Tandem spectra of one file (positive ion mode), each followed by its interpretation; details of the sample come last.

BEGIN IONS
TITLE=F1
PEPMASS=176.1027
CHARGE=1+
83.064 12
97.070 11
106.052 38
113.048 14
113.072 188 C5H9N2O+ loss of CH5NO2
114.053 12
114.072 19
115.087 59 C5H11N2O+ loss of CH3NO2
116.069 37
120.066 11
130.101 20
140.030 10
141.985 11
142.049 20
157.059 18
158.092 31
159.076 999 C6H11N2O3+ loss of NH3
160.075 36
160.986 12
176.102 559 precursor
END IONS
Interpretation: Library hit: Citrulline; C6H13N3O3; [M+H]+; O=C(N)NCCCC(N)C(=O)O. It comes off at 0.3 min.

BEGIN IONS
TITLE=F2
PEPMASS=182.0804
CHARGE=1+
91.055 29 C7H7+ loss of C2H5NO3
95.051 25
119.048 135 C8H7O+ loss of CH5NO2
123.043 306 C7H7O2+ loss of C2H5NO
124.047 18
136.075 999 C8H10NO+ loss of CH2O2
137.078 87
140.071 13
147.044 133 C9H7O2+ loss of H2O + NH3
148.048 20
165.054 783 C9H9O3+ loss of NH3
166.054 38
182.081 923 precursor
END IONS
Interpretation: C9H11NO3, seen as [M+H]+. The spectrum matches Tyrosine, NC(Cc1ccc(O)cc1)C(=O)O (MSI level 2). Isomers are not excluded. Belongs to Carboxylic acids and derivatives. It comes off at 0.3 min.

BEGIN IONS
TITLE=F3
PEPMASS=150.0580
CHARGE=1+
84.047 10
85.029 9
87.028 17
102.055 99 C4H8NO2+ loss of CH4S
104.053 561 C4H10NS+ loss of CH2O2
105.036 13
105.057 16
128.017 7
133.032 494 C5H9O2S+ loss of NH3
134.036 23
135.032 8
150.058 999 precursor
END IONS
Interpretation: Methionine, CSCCC(N)C(=O)O; C5H11NO2S, [M+H]+. No standard was run. Class: Carboxylic acids and derivatives. (p = 0.91). It comes off at 0.3 min.
Chance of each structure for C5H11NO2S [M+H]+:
- Methionine, CSCCC(N)C(=O)O, p=0.91
- none of these, p=0.09

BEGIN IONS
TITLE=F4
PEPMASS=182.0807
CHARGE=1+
91.055 22 C7H7+ loss of C2H5NO3
95.051 19
119.050 127 C8H7O+ loss of CH5NO2
121.064 17 C8H9O+ loss of CH3NO2
123.044 311 C7H7O2+ loss of C2H5NO
124.048 35
136.050 18
136.076 999 C8H10NO+ loss of CH2O2
137.080 50
147.044 107 C9H7O2+ loss of H2O + NH3
148.045 10
165.054 709 C9H9O3+ loss of NH3
166.058 73
182.080 813 precursor
END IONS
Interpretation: Neutral formula C9H11NO3 ([M+H]+); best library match Tyrosine, SMILES NC(Cc1ccc(O)cc1)C(=O)O. Class: Carboxylic acids and derivatives. It comes off at 0.3 min.

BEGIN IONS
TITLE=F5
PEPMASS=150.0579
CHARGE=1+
85.031 5
85.051 8
87.027 15
102.055 88 C4H8NO2+ loss of CH4S
103.058 8
104.054 462 C4H10NS+ loss of CH2O2
105.038 9
105.055 23
128.017 7
132.063 8
133.031 526 C5H9O2S+ loss of NH3
134.035 22
135.027 10
150.058 999 precursor
END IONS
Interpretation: Methionine, CSCCC(N)C(=O)O; C5H11NO2S, [M+H]+. No standard was run. Class: Carboxylic acids and derivatives. (p = 0.91). It comes off at 0.3 min.
Chance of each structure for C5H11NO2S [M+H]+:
- Methionine, CSCCC(N)C(=O)O, p=0.91
- none of these, p=0.09

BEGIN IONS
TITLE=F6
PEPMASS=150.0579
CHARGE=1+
84.962 8
87.025 11
102.055 66 C4H8NO2+ loss of CH4S
104.054 414 C4H10NS+ loss of CH2O2
104.140 6
105.055 20
128.005 5
133.031 341 C5H9O2S+ loss of NH3
134.033 30
135.026 11
150.058 999 precursor
END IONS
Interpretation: Methionine, CSCCC(N)C(=O)O; C5H11NO2S, [M+H]+. No standard was run. (p = 0.91). It comes off at 0.4 min.
Chance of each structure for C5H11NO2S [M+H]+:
- Methionine, CSCCC(N)C(=O)O, p=0.91
- none of these, p=0.09

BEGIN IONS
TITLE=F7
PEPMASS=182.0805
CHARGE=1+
91.055 28 C7H7+ loss of C2H5NO3
113.962 11
118.067 26
119.050 153 C8H7O+ loss of CH5NO2
120.052 12
121.067 11
123.044 262 C7H7O2+ loss of C2H5NO
124.054 11
136.075 999 C8H10NO+ loss of CH2O2
137.057 27
137.078 71
141.955 24
147.043 111 C9H7O2+ loss of H2O + NH3
148.049 30
159.969 49
160.968 10
165.016 11
165.054 680 C9H9O3+ loss of NH3
166.057 91
182.080 738 precursor
END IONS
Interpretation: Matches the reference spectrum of Tyrosine. Formula C9H11NO3, ion [M+H]+, structure NC(Cc1ccc(O)cc1)C(=O)O. (Carboxylic acids and derivatives). It comes off at 0.4 min.

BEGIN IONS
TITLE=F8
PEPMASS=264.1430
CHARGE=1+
86.098 341
87.099 11
97.026 13
118.086 11
127.039 16
131.058 28
132.102 999 C6H14NO2+
133.105 90
135.997 11
150.058 11
154.049 21
174.080 10
174.110 21
177.121 11
182.118 68 C10H16NO2+ loss of CH6O4
190.068 25
199.144 10
200.127 196 C10H18NO3+ loss of CH2O2 + H2O
201.107 11
201.131 32
202.129 16
210.118 10
218.136 53
219.142 16
224.128 12
228.121 174 C11H18NO4+ loss of 2 H2O
231.080 10
245.147 19
246.090 11
246.132 475 C11H20NO5+ loss of H2O
247.136 74
259.909 10
264.141 183
END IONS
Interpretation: Likely formula C11H21NO6 ([M+H]+, ion C11H22NO6+). Class: Carboxylic acids and derivatives. (p = 0.98). It comes off at 0.4 min.
Chance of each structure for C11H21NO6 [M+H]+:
- CC(C)CC(NCC(=O)C(O)C(O)CO)C(=O)O, p=0.08
- CC(C)CC(NC1OC(CO)C(O)C1O)C(=O)O (in silico), p=0.03
- CC(C)CC(NC(=O)CC(O)C(O)CO)C(=O)O (in silico), p=0.03
- none of these, p=0.86

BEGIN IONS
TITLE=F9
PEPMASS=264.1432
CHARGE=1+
86.098 121 C5H12N+
98.059 11
102.092 16
104.053 12
108.045 11
115.039 14
120.082 20
128.112 16
129.064 13
131.053 15
132.102 999 C6H14NO2+
133.083 12
133.104 54
134.984 11
144.106 14
146.102 13
154.044 14
168.104 11
182.081 11
182.117 74 C10H16NO2+ loss of CH6O4
186.087 14
200.129 131 C10H18NO3+ loss of CH2O2 + H2O
201.132 52
218.137 144 C10H20NO4+ loss of CH2O2
228.121 99 C11H18NO4+ loss of 2 H2O
229.122 18
243.067 17
244.117 13
245.043 14
245.904 14
246.027 18
246.087 25
246.133 500 C11H20NO5+ loss of H2O
247.134 51
262.121 13
264.143 202 precursor
END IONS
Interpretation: Likely formula C11H21NO6 ([M+H]+, ion C11H22NO6+). Class: Carboxylic acids and derivatives. (p = 0.96). It comes off at 0.4 min.
Chance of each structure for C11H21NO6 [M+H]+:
- CC(C)CC(NCC(=O)C(O)C(O)CO)C(=O)O, p=0.08
- CC(C)CC(NC1OC(CO)C(O)C1O)C(=O)O (in silico), p=0.03
- CC(C)CC(NC(=O)CC(O)C(O)CO)C(=O)O (in silico), p=0.03
- none of these, p=0.86

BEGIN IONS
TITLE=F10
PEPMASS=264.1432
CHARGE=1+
86.098 279
87.027 18
88.039 25
128.111 25
131.059 31
132.102 999 C6H14NO2+
133.060 20
133.104 35
140.105 39
144.054 21
144.103 33
150.056 18
154.057 21
157.107 25
182.117 38
184.058 19
198.065 22
200.128 201 C10H18NO3+ loss of CH2O2 + H2O
201.131 43
206.990 19
210.109 31
216.057 20
218.139 70 C10H20NO4+ loss of CH2O2
218.973 23
222.128 18
227.131 19
228.120 183
229.071 22
229.122 22
233.983 25
235.026 20
245.147 37
246.052 19
246.132 512 C11H20NO5+ loss of H2O
247.139 49
264.142 241 precursor
END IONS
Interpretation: Likely formula C11H21NO6 ([M+H]+, ion C11H22NO6+). Class: Carboxylic acids and derivatives. (p = 0.95). It comes off at 0.4 min.
Chance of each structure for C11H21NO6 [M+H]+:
- CC(C)CC(NCC(=O)C(O)C(O)CO)C(=O)O, p=0.08
- CC(C)CC(NC1OC(CO)C(O)C1O)C(=O)O (in silico), p=0.03
- CC(C)CC(NC(=O)CC(O)C(O)CO)C(=O)O (in silico), p=0.03
- none of these, p=0.86

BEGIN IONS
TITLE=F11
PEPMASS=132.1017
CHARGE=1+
86.097 999 C5H12N+ loss of CH2O2
87.114 70
90.904 51
102.969 51
103.055 213
115.956 86
120.983 67
132.102 993 precursor
END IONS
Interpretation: Likely formula C6H13NO2 ([M+H]+, ion C6H14NO2+). Class: Carboxylic acids and derivatives. (p = 0.97). It comes off at 0.9 min.
Chance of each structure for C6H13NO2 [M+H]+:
- Leucine, CC(C)CC(N)C(=O)O, p=0.29
- none of these, p=0.71

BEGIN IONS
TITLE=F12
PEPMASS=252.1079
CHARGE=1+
81.036 24
86.097 49
120.039 38
120.080 58 C8H10N+
126.056 75 C6H8NO2+
136.061 999 C5H6N5+
137.044 167 C5H5N4O+
144.061 46
182.061 41
182.087 61
187.078 36
196.101 35
197.086 31
210.076 41
210.929 31
212.930 31
213.924 27
233.935 61
235.122 35
252.107 330 precursor
END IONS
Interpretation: Likely formula C10H13N5O3 ([M+H]+, ion C10H14N5O3+). (p = 0.92). It comes off at 1.1 min.
Chance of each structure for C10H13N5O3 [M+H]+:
- cordycepin, Nc1ncnc2c1ncn2C1OC(CO)CC1O, p=0.30
- Deoxyadenosine, Nc1ncnc2c1ncn2C1CC(O)C(CO)O1, p=0.12
- 5'-deoxyadenosine, CC1OC(n2cnc3c(N)ncnc32)C(O)C1O, p=0.11
- none of these, p=0.47

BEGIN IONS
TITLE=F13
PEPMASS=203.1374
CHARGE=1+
78.998 44
84.046 44
86.099 169
96.045 55 C5H6NO+
104.071 72 C4H10NO2+ loss of C5H9NO
111.987 42
121.962 48
126.057 75
132.050 57
132.102 999 C6H14NO2+ loss of C3H5NO
136.952 57
138.055 44
140.002 72
144.070 44
149.983 53
155.977 103
157.133 208 C8H17N2O+ loss of CH2O2
158.003 85
158.141 48
160.040 57
169.089 44
173.980 37
174.986 44
176.028 70
178.988 39
184.963 68
194.056 66
203.137 894 precursor
END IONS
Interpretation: Likely formula C9H18N2O3 ([M+H]+, ion C9H19N2O3+). (p = 0.98). It comes off at 1.4 min.
Chance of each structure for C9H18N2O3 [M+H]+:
- Ala-Leu, CC(C)CC(NC(=O)C(C)N)C(=O)O, p=0.35
- Ala-Ile, CCC(C)C(NC(=O)C(C)N)C(=O)O, p=0.20
- 3-methyl-2-[[2-(methylamino)acetyl]amino]pentanoic acid, CCC(C)C(NC(=O)CNC)C(=O)O, p=0.04
- none of these, p=0.41

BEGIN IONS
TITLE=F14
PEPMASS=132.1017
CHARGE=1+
84.961 140
86.097 999 C5H12N+ loss of CH2O2
113.966 128
115.035 39
132.101 519 precursor
END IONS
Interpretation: Likely formula C6H13NO2 ([M+H]+, ion C6H14NO2+). Class: Carboxylic acids and derivatives. (p = 0.98). It comes off at 1.4 min.
Chance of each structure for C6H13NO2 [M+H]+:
- Leucine, CC(C)CC(N)C(=O)O, p=0.30
- Isoleucine, CCC(C)C(N)C(=O)O, p=0.07
- none of these, p=0.63

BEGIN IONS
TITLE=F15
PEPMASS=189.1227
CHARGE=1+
84.962 27
86.098 312
87.103 43
87.872 19
93.011 29
96.085 23
97.968 23
118.099 38
127.042 28
132.102 775 C6H14NO2+ loss of C2H3NO
133.106 114
136.080 26
141.958 23
143.118 999 C7H15N2O+ loss of CH2O2
143.995 23
144.119 39
159.965 25
162.961 23
164.102 30
166.130 34
166.934 30
169.981 29
170.116 34
171.113 246 C8H15N2O2+ loss of H2O
172.970 18
177.055 38
177.987 26
181.047 22
189.121 765 precursor
END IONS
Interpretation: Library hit: Gly-Leu; C8H16N2O3; [M+H]+; CC(C)CC(N=C(O)CN)C(=O)O. A positional isomer or stereoisomer could give the same spectrum. It comes off at 1.4 min.

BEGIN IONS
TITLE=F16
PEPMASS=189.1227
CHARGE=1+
86.046 16
86.097 297 C5H12N+
100.077 21
115.980 13
120.980 21
125.984 71
132.079 32
132.102 701 C6H14NO2+ loss of C2H3NO
133.104 62
134.939 19
142.044 16
142.969 22
143.118 999 C7H15N2O+ loss of CH2O2
143.995 33
144.117 58
145.857 11
149.010 15
149.956 19
155.065 17
155.111 23
159.970 52
162.003 22
167.847 38
171.110 57
171.994 19
177.036 15
179.105 21
181.005 27
189.120 851
END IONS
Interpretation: Level 2: Gly-Leu | C8H16N2O3 | [M+H]+ | CC(C)CC(N=C(O)CN)C(=O)O Stereochemistry is not determined. Class: Organic acids and derivatives > Carboxylic acids and derivatives. It comes off at 1.5 min.

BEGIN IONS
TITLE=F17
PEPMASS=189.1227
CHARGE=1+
75.056 27
84.963 18
86.097 348 C5H12N+
87.046 25
87.104 26
88.952 21
111.060 24
111.112 17
118.088 28
121.975 28
125.984 45
126.931 24
130.965 22
132.103 692 C6H14NO2+ loss of C2H3NO
133.105 59
141.954 17
141.986 15
142.008 28
142.037 25
143.118 980 C7H15N2O+ loss of CH2O2
143.998 19
144.116 57
147.951 20
148.972 15
148.998 20
158.011 25
159.972 63
162.009 17
163.054 28
171.026 17
171.115 147
172.116 22
177.976 22
184.024 27
184.118 32
189.122 999 precursor
END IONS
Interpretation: Composition C8H17N2O3+; not identified further. (p = 1.00). It comes off at 1.5 min.

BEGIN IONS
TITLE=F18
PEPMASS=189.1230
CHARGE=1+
75.056 41 C2H7N2O+
83.050 24
86.096 257 C5H12N+
109.100 27
111.066 32
112.028 36
118.087 66 C5H12NO2+ loss of C3H5NO
127.039 21
132.102 690 C6H14NO2+ loss of C2H3NO
133.104 51
135.028 46
143.087 30
143.117 865 C7H15N2O+ loss of CH2O2
144.126 58
146.970 29
147.028 32
149.008 24
150.968 27
154.000 32
171.113 169 C8H15N2O2+ loss of H2O
172.091 39
173.113 50
189.122 999 precursor
END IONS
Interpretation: Likely formula C8H16N2O3 ([M+H]+, ion C8H17N2O3+). Class: Carboxylic acids and derivatives. (p = 0.98). It comes off at 1.6 min.
Chance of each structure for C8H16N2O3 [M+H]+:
- Gly-Ile, CCC(C)C(NC(=O)CN)C(=O)O, p=0.17
- none of these, p=0.83

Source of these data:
Species: Mus musculus
Acquired on: maXis
Method: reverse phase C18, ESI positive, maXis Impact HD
Health: T1d, NASH driven HCC
Material: feces
Strain: C57Bl/6
Time: 6 months
Antibiotics: none
Treatment: high-fat diet
Genotype: Pigr knockout
Extract: ethanol-water (9:1)
Dataset: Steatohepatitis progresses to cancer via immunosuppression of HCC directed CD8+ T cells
